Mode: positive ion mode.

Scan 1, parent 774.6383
716.5291;200  651.5411;28  592.5781;341 [C42H74N+]  570.5991;131  511.0421;23  426.7100;21  315.3151;211  314.2730;129  185.9810;20  185.0780;133  184.0720;999 [C5H15NO4P+]  146.9301;181  86.0851;103
Interpretation: [M+H]+ of PC O-36:1, C44H88NO7P (rule-based lipid annotation). Sum composition; the individual chains are not resolved. Elutes at 1817 s.

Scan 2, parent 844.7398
574.8171;461  574.4630;999  574.0480;84  573.4880;491 [C37H65O4+]  548.5881;806  547.4681;373  546.3910;137 [C33H54O6+•]  237.2220;138  184.1190;104  121.0910;116  111.1291;100  97.0921;120  95.0910;127  81.0791;124
Interpretation: triacylglycerol; TG 50:4; C53H94O6; [M+NH4]+. Elutes at 2329 s.

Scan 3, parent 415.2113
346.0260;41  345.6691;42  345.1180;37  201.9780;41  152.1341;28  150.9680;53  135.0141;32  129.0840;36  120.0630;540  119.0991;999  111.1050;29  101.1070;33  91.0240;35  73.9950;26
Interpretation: No confident match or formula. Elutes at 1791 s.

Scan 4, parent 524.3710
507.4740;247  507.1190;95  490.0381;85  465.4390;55  353.9890;70  239.1370;73  185.1510;319  184.0890;999  158.9991;64  137.0230;70 [C7H5O3+]  120.9900;50  105.1230;162  104.0740;688  85.9471;52
Interpretation: The ion is C26H55NO7P+. Elutes at 2121 s.

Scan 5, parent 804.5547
745.5730;267  663.3990;123 [C37H60O8P+]  621.5120;999  607.3920;139  599.5781;96  551.4600;185  495.2540;153  313.2951;44  186.0070;37  185.0020;131  184.0730;955 [C5H15NO4P+]  146.9650;200  124.9801;30  86.0480;154
Interpretation: Fragments are those of a phosphatidylcholine. Mass fits PC 38:7, C46H78NO8P, as [M+H]+. Sum composition; the individual chains are not resolved. Elutes at 1967 s.

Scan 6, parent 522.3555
504.4971;142  447.5100;74  359.0430;76  301.0830;54  266.0250;59  216.0870;58  184.0750;999 [C12H10NO+]  135.1340;71  104.0840;740  98.0790;90  95.0080;45  86.1150;63  81.0320;53  68.9801;50
Interpretation: The ion is C26H53NO7P+. Elutes at 2376 s.

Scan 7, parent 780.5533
721.5751;353  721.1981;24  597.5441;803 [C37H73O5+]  575.5900;263  465.1920;33  184.0750;999 [C12H10NO+]  146.9780;352  86.0481;135
Interpretation: Lipid PC 36:5 (C44H78NO8P, [M+H]+); chains and positions are not fixed. Elutes at 2112 s.

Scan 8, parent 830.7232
772.5510;236  648.6040;665  626.5491;116 [C41H72NO3+]  574.5160;186 [C37H68NO3+]  573.3550;113  567.8101;114  535.3080;205  534.3911;114 [C32H54O6+•]  355.1320;159  299.0900;182  185.0821;153 [C12H11NO+•]  184.0370;999 [C8H8O5+•]  95.0760;120  86.0390;163
Interpretation: The ion is C52H96NO6+. Elutes at 2321 s.

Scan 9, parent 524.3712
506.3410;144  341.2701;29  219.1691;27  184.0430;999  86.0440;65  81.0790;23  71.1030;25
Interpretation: The ion is C26H55NO7P+. Elutes at 2308 s.

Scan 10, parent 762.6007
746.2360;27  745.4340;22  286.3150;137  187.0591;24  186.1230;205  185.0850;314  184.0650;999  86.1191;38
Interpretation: The ion is C42H85NO8P+. Elutes at 2282 s.

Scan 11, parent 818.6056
759.5850;246  656.6770;27  638.6390;241  635.5300;174  620.6191;46  613.4330;36  602.7360;21  282.3120;68  264.1880;43  185.0990;36  184.0721;999 [C5H15NO4P+]  146.9840;37  86.1020;43
Interpretation: Lipid PC O-40:7 (C48H84NO7P, [M+H]+); chains and positions are not fixed. Elutes at 1796 s.

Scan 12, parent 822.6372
805.5511;30  764.9790;36  764.5311;238  641.2470;68  640.7451;438  639.6080;29  618.4810;37  600.6660;43  524.2661;31  523.4180;28  521.9680;34  185.0820;86  184.0721;999 [C5H15NO4P+]  86.0580;108
Interpretation: [M+H]+ of PC O-40:5, C48H88NO7P (rule-based lipid annotation). Sum composition; the individual chains are not resolved. Elutes at 2267 s.

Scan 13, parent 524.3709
507.4140;238  448.3160;20  342.3200;40  258.9530;20  258.0940;27  185.0930;246 [C6H18O4P+]  184.0970;999 [C9H14NO3+]  105.1031;204  104.1050;773  86.1011;65  59.9950;20
Interpretation: The ion is C26H55NO7P+. Elutes at 1637 s.

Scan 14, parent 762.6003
746.4150;23  639.6740;27  286.2180;125  187.0930;29  185.9841;234  185.0020;304  184.0760;999 [C12H10NO+]
Interpretation: Lipid PC 34:0 (C42H84NO8P, [M+H]+); chains and positions are not fixed. Elutes at 2079 s.

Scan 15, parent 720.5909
597.5330;517 [C37H74O3P+]  575.6570;182  361.2251;26  360.0851;28  359.0050;26  297.2281;20  262.3260;26  185.0950;153 [C13H13O+]  184.0741;999  146.9371;326  109.1450;22  86.0450;43
Interpretation: Level 3: PC O-32:0 | C40H82NO7P | [M+H]+. Elutes at 1872 s.

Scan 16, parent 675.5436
552.8880;44  510.8490;23  384.9311;24  316.2510;35  315.1080;34  184.9850;116  184.0760;999 [C12H10NO+]
Interpretation: Lipid SM 32:1;O2 (C37H75N2O6P, [M+H]+); chains and positions are not fixed. Elutes at 1560 s.

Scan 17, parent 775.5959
717.6180;60  652.6630;24  593.5900;96  571.6981;31  316.3590;28  315.2490;26  186.0621;132 [C7H10N2O4+•]  185.0461;268  184.0480;999  146.9731;64  86.0551;60
Interpretation: Lipid PC 34:2 (C42H80NO8P, [M+NH4]+); chains and positions are not fixed. Elutes at 1785 s.

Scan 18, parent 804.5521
745.5341;138  621.5730;387  599.5350;40  551.4821;24  313.2860;22  186.0531;173 [C4H13NO5P+]  185.0381;303  184.0730;999 [C5H15NO4P+]  146.9940;68  125.0010;21  86.1021;84
Interpretation: Fragments are those of a phosphatidylcholine. Mass fits PC 38:7, C46H78NO8P, as [M+H]+. Elutes at 1899 s.

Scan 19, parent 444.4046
315.2231;25  203.1281;999 [C10H19O4+]  185.0871;274  149.0910;21  139.0750;147 [C8H11O2+]  121.1360;53  71.0561;119  56.9841;61
Interpretation: The ion is C26H54NO4+. Likely class: Fatty Acyls. Elutes at 1741 s.
Structure candidates for C26H50O4 [M+NH4]+, most likely first: Dioctyl sebacate, CCCCCCCCOC(=O)CCCCCCCCC(=O)OCCCCCCCC: 29% | 10-O-octan-2-yl 1-O-octyl decanedioate, CCCCCCCCOC(=O)CCCCCCCCC(=O)OC(C)CCCCCC: 12% | 10-O-decan-2-yl 1-O-hexyl decanedioate, CCCCCCCCC(C)OC(=O)CCCCCCCCC(=O)OCCCCCC: 6% | 1-O-decyl 10-O-(4-methylpentan-2-yl) decanedioate, CCCCCCCCCCOC(=O)CCCCCCCCC(=O)OC(C)CC(C)C: 5% | dioctan-2-yl decanedioate, CCCCCCC(C)OC(=O)CCCCCCCCC(=O)OC(C)CCCCCC: 5% | none of these: 43%

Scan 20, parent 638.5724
620.7690;62  603.5410;341  582.2850;306  526.1990;113  514.7140;104  500.7100;54  472.9490;62  445.0670;58  386.8941;61  341.2331;53  339.2921;999 [C24H37N+•]  135.1140;74  95.0830;55  83.0970;52
Interpretation: The ion is C39H76NO5+. Elutes at 2370 s.

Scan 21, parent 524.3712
506.3600;153 [C26H53NO6P+]  341.2670;49 [C20H37O4+]  184.0750;999 [C12H10NO+]  104.0751;655  86.0321;54
Interpretation: The ion is C26H55NO7P+. Elutes at 1930 s.

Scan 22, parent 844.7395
601.5640;563  600.5530;375 [C36H74NO5+]  599.6141;108  575.5260;130 [C37H69NO3+•]  574.5050;124  549.4860;999 [C35H65O4+]  548.5060;969  547.5250;291  264.2250;83  263.2491;72  123.0540;58  109.0861;97  95.0660;161  81.0940;156
Interpretation: The ion is C53H98NO6+. Elutes at 2348 s.

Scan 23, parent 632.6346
550.8890;103  524.0390;55  509.1011;75  508.7220;83  481.8450;74  466.9890;86  439.6710;51  424.7000;140  382.8720;161  354.8420;79  282.1180;137  264.7810;60  264.2671;999 [C18H34N+]  252.1721;105
Interpretation: Fragments are those of a ceramide. Mass fits Cer 18:1;O2/24:0, C42H83NO3, as [M+H-H2O]+. Elutes at 2343 s.

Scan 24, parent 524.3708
506.3730;130  341.2160;24  257.9741;26  184.8820;22  184.0150;999 [C7H7NO3P+]  104.1021;653  86.0620;50
Interpretation: The ion is C26H55NO7P+. Elutes at 1576 s.

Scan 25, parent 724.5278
600.5020;152  364.3500;449  361.2740;999 [C23H37O3+]  269.2521;111  266.2740;160  203.1741;131  147.0220;198  121.0811;109  119.1501;144  97.0111;95  95.0210;140  93.0850;126  81.0180;107 [CH5O4+]  79.0431;117
Interpretation: The ion is C41H75NO7P+. Likely class: Glycerophospholipids. Elutes at 1637 s.

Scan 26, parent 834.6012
775.5640;136 [C46H80O7P+]  651.6420;208 [C46H83O+]  629.4771;43  185.0640;27  184.0721;999 [C5H15NO4P+]  146.9200;53  125.0750;30
Interpretation: PC 40:6, C48H84NO8P, [M+H]+; phosphatidylcholine by its class-specific fragments. Elutes at 2354 s.

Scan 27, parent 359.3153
341.2160;143  270.0610;146  269.1020;44  225.1700;38  177.1111;62  123.0970;43  100.0080;417  99.0800;999 [C6H11O+]  95.1040;68  85.0591;49  81.0910;62  72.9731;89  70.9690;63  56.9120;109
Interpretation: The ion is C21H43O4+. Elutes at 2379 s.

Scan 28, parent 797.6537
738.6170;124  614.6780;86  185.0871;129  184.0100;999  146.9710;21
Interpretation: Unassigned. Elutes at 1784 s.

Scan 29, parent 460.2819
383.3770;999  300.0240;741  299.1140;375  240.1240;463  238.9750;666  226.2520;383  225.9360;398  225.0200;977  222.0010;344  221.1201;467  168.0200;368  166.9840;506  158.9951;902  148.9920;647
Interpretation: Not annotated. Elutes at 1715 s.

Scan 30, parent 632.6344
614.7241;80  551.0030;103  523.9820;53  508.8330;65  482.0010;54  466.9290;56  424.8280;95  382.8250;106  368.3120;38  354.6641;40  282.3231;153  265.0341;37  264.2671;999 [C18H34N+]  252.1581;75
Interpretation: Cer 18:1;O2/24:0, C42H83NO3, [M+H-H2O]+; ceramide by its class-specific fragments. Double-bond positions are not determined. Elutes at 2255 s.

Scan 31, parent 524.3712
507.4400;191  469.1270;25  448.2480;21  342.2330;25  258.0260;20  185.1200;286 [C13H15N+•]  184.0740;999  105.1161;198  104.1070;716 [C5H14NO+]  87.0470;21  86.0591;47 [C4H8NO+]  85.0651;26  83.0241;22  56.9040;22
Interpretation: Lipid: LPC 18:0 (C26H54NO7P, [M+H]+). Elutes at 1663 s.

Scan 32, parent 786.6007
185.9720;121  184.9480;331 [C2H2O8P+]  184.1241;999  125.0800;23
Interpretation: The ion is C44H85NO8P+. Likely class: Glycerophospholipids. Elutes at 1648 s.

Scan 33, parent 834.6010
775.5891;81  651.6041;139 [C45H79O2+]  629.6121;28  184.0730;999 [C5H15NO4P+]  146.9650;38
Interpretation: [M+H]+ of PC 40:6, C48H84NO8P (rule-based lipid annotation). Sum composition; the individual chains are not resolved. Elutes at 2155 s.

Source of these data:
Species: Homo sapiens
Instrument: Orbitrap Eclipse
Preparation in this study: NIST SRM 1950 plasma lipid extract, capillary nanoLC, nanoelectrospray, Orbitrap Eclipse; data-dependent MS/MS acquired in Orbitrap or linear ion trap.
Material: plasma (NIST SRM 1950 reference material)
Method: MS/MS in quadrupole linear ion trap
Project: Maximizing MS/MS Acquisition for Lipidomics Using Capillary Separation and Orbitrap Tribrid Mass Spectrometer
